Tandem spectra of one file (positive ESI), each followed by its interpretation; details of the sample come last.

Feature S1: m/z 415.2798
107.0855 (42) <C8H11+>
109.0994 (47)
119.0862 (49) <C9H11+>
121.0670 (28)
123.1173 (28) <C9H15+>
124.0825 (27)
135.1180 (27)
147.1165 (49) <C11H15+>
161.1325 (71) <C12H17+>
173.1308 (36)
175.1538 (29)
181.1199 (27) <C9H18NaO2+>
187.1485 (28) <C14H19+>
201.1643 (32) <C15H21+>
216.0754 (45)
219.1755 (44) <C15H23O+ loss of C9H17NaO3>
223.1640 (43)
235.1638 (27)
261.1810 (44) <C15H26NaO2+ loss of C9H14O2>
357.2775 (120)
358.2801 (54)
415.2809 (999) <C24H40NaO4+ precursor>
Composition C24H40NaO4+; not identified further. Likely class: Steroids and steroid derivatives. Possibly formed in the source. Confidence 1.00. Observed at 6.2 min.

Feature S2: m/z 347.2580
109.1000 (204) <C8H13+>
119.0857 (212) <C9H11+>
121.1009 (682) <C9H13+>
133.1026 (339)
135.1152 (569) <C10H15+>
145.1019 (204) <C11H13+>
147.1152 (769) <C11H15+>
149.1347 (279)
159.1185 (319)
161.1322 (289) <C12H17+ loss of C10H18O3>
173.1341 (367)
175.1477 (277) <C13H19+ loss of C9H16O3>
176.1517 (232)
177.1627 (216) <C13H21+ loss of C9H14O3>
187.1459 (234)
193.1226 (337) <C12H17O2+ loss of C10H18O>
199.1474 (252) <C15H19+ loss of C7H16O3>
255.2091 (999) <C19H27+ loss of C3H8O3>
273.2211 (293) <C19H29O+ loss of C3H6O2>
283.2404 (266) <C21H31+ loss of CH2O2 + H2O>
311.2335 (282) <C22H31O+ loss of 2 H2O>
329.2472 (373) <C22H33O2+ loss of H2O>
Composition C22H35O3+; not identified further. Likely class: Steroids and steroid derivatives. Confidence 1.00. Observed at 5.1 min.
Chance of each structure: CC1C(=O)OC2CC3C4CCC5CC(O)CCC5(C)C4CCC3(C)C21 as [M+H]+ (13%); Dinordeoxycholic acid, CC(C(=O)O)C1CCC2C3CCC4CC(O)CCC4(C)C3CC(O)C12C as [M+H-H2O]+ (6%); Bis-nor-chenodeoxycholic-acid, CC(C(=O)O)C1CCC2C3C(O)CC4CC(O)CCC4(C)C3CCC12C as [M+H-H2O]+ (4%); other (77%)

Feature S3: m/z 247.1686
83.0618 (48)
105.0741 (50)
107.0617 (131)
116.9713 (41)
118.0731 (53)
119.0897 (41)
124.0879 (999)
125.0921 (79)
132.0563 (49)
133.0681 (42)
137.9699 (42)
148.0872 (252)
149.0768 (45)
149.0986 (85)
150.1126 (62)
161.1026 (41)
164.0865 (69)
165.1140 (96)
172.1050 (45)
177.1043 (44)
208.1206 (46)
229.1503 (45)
Composition C16H23O2+; not identified further. Confidence 0.96. Observed at 8.8 min.

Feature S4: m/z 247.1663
82.9906 (94)
95.0899 (101)
100.9770 (104)
115.0706 (80)
116.9550 (75)
124.0865 (999) <C6H10N3+ loss of C6H9N3>
125.0932 (76)
125.9856 (73)
130.0886 (87)
136.0863 (79) <C7H10N3+ loss of C5H9N3>
146.0714 (73) <C8H8N3+ loss of C4H11N3>
148.0863 (373) <C8H10N3+ loss of C4H9N3>
150.0630 (83)
151.0168 (82)
158.0927 (76)
165.1143 (152) <C8H13N4+ loss of C4H6N2>
181.9862 (70)
187.0960 (80) <C10H11N4+ loss of C2H8N2>
189.1250 (93)
211.0667 (77)
212.1452 (70)
233.0942 (79)
Composition C12H19N6+; not identified further. Confidence 0.93. Observed at 7.7 min.

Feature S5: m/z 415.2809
105.0713 (395)
107.0860 (430) <C8H11+>
119.0854 (271) <C9H11+>
121.1017 (326) <C9H13+>
133.1018 (383) <C10H13+>
135.1165 (495) <C10H15+>
147.1170 (739) <C11H15+>
149.1315 (419) <C11H17+>
161.1331 (999) <C12H17+>
163.1485 (314) <C12H19+>
175.1478 (347) <C13H19+>
177.1282 (265) <C12H17O+>
189.1646 (264) <C14H21+>
195.1356 (274) <C10H20NaO2+>
201.1643 (358) <C15H21+>
215.1782 (489)
247.1698 (357) <C16H23O2+ loss of C8H17NaO2>
261.1846 (290) <C17H25O2+ loss of C7H15NaO2>
339.2657 (407)
357.2782 (906)
358.2836 (242)
415.2806 (308) <C24H40NaO4+ precursor>
Composition C24H40NaO4+; not identified further. Likely class: Steroids and steroid derivatives. Confidence 1.00. Observed at 5.6 min.

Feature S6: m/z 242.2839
93.0707 (40)
96.0421 (34)
97.1050 (44)
100.1113 (354) <C6H14N+ loss of C10H22>
101.1167 (32)
109.0662 (43)
126.1351 (33)
126.9738 (32)
128.1428 (52) <C8H18N+ loss of C8H18>
130.1585 (141) <C8H20N+ loss of C8H16>
131.1635 (31)
142.1590 (999) <C9H20N+ loss of C7H16>
143.1620 (158)
164.0674 (39)
177.0421 (35)
179.0397 (30)
184.2056 (272) <C12H26N+ loss of C4H10>
186.2225 (439) <C12H28N+ loss of C4H8>
187.2247 (143)
216.0257 (32)
242.2840 (809) <C16H36N+ precursor>
Tetrabutylammonium, CCCC[N+](CCCC)(CCCC)CCCC; C16H36N, [M]+. No standard was run. Likely class: Organonitrogen compounds. Confidence 0.93. Observed at 5.0 min.
Chance of each structure for C16H36N [M]+: Tetrabutylammonium, CCCC[N+](CCCC)(CCCC)CCCC (93%); other (7%)

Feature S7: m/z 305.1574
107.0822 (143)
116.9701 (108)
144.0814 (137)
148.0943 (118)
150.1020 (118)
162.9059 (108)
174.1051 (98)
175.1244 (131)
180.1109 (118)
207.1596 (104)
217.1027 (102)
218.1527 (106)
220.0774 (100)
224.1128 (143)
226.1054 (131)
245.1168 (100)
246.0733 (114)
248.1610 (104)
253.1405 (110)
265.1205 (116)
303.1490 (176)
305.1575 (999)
No confident match or formula. Observed at 9.6 min.

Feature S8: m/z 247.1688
107.0602 (167)
108.0668 (62)
115.9820 (41)
119.0619 (57)
120.0619 (47)
120.0802 (43)
121.0289 (41) <C7H5O2+ loss of C9H18>
122.0734 (49)
124.0883 (999)
125.0900 (99)
143.1059 (41) <C8H15O2+ loss of C8H8>
147.0692 (54)
147.0951 (43)
148.0887 (225)
162.0939 (41)
165.1154 (151)
166.1165 (48)
169.0778 (41)
188.1489 (39)
189.1158 (46)
191.9756 (43)
232.1079 (42)
Composition C16H23O2+; not identified further. Confidence 0.94. Observed at 9.8 min.

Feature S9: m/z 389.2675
109.1012 (197)
121.0634 (299)
133.0999 (280) <C10H13+>
135.1166 (236) <C10H15+>
145.1003 (259) <C11H13+>
147.1192 (363)
149.1316 (223) <C11H17+>
157.1019 (402) <C12H13+>
159.1150 (368)
171.1179 (211)
175.1104 (627) <C12H15O+>
177.1264 (241) <C12H17O+>
189.1276 (213) <C13H17O+>
191.1456 (234)
201.1265 (180)
252.1904 (191)
255.1764 (212)
335.2339 (211) <C24H31O+ loss of 3 H2O>
353.2462 (489) <C24H33O2+ loss of 2 H2O>
371.2588 (999) <C24H35O3+ loss of H2O>
372.2613 (272)
389.2670 (856) <C24H37O4+ precursor>
C24H36O4, [M+H]+: C1CC2(C)C(C(C)CCC(=O)O)CCC2C2CC(=O)C3CC(=O)CCC3(C)C12 or an isomer (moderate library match). Observed at 5.4 min.

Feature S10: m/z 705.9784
84.9105 (140)
86.0390 (116) <C4H5FN+>
120.9576 (106)
145.0157 (104)
204.1059 (110) <C9H18NO2S+>
332.9830 (128)
392.8299 (104) <H2KO18S2+>
491.5005 (106)
513.7047 (102)
537.6019 (110)
539.0457 (138)
543.8708 (100)
582.0194 (171)
602.0195 (999) <C17H22FKNO17S+ loss of C2O3S>
603.0369 (140)
622.0384 (230) <C18H21FNO20S+ loss of CHKS>
644.0134 (157)
645.0020 (224)
649.1470 (108)
685.9700 (228) <C19H21KNO20S2+ loss of HF>
690.0157 (102)
705.9714 (718) <C19H22FKNO20S2+ precursor>
Formula C19H22FNO20S2 ([M+K]+), rings plus double bonds: 9. No structure assigned. Observed at 2.2 min.

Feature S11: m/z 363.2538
107.0856 (273) <C8H11+>
119.0881 (121)
133.1011 (129) <C10H13+>
143.0856 (168) <C11H11+>
145.1016 (156) <C11H13+>
147.1165 (193) <C11H15+>
157.1005 (191) <C12H13+>
159.1152 (434) <C12H15+>
161.1331 (450) <C12H17+>
173.1318 (125) <C13H17+ loss of C9H18O4>
199.1481 (149) <C15H19+ loss of C7H16O4>
211.1490 (154)
213.1622 (230) <C16H21+ loss of C6H14O4>
225.1634 (126)
229.1633 (122)
231.1402 (129)
249.1629 (182) <C19H21+ loss of C3H14O4>
251.1803 (208) <C19H23+ loss of C3H12O4>
253.1962 (999) <C19H25+ loss of C3H10O4>
281.2201 (147)
327.2314 (621) <C22H31O2+ loss of 2 H2O>
328.2370 (251)
Composition C22H35O4+; not identified further. Likely class: Steroids and steroid derivatives. Confidence 0.99. Observed at 4.6 min.
Chance of each structure for C22H34O4 [M+H]+: CC1C(=O)OC2CC3C4CCC5CC(O)C(O)CC5(C)C4CCC3(C)C21 (12%); CC(C(=O)O)C1CCC2C3CCC4CC(O)CCC4(C)C3C(=O)CC12C (4%); other (84%)

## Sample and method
The study covers: Homo sapiens, Rattus norvegicus
Mass spectrometer: maXis
Preparation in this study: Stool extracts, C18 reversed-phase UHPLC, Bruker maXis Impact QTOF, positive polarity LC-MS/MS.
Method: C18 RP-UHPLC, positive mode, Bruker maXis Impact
Material: stool
Data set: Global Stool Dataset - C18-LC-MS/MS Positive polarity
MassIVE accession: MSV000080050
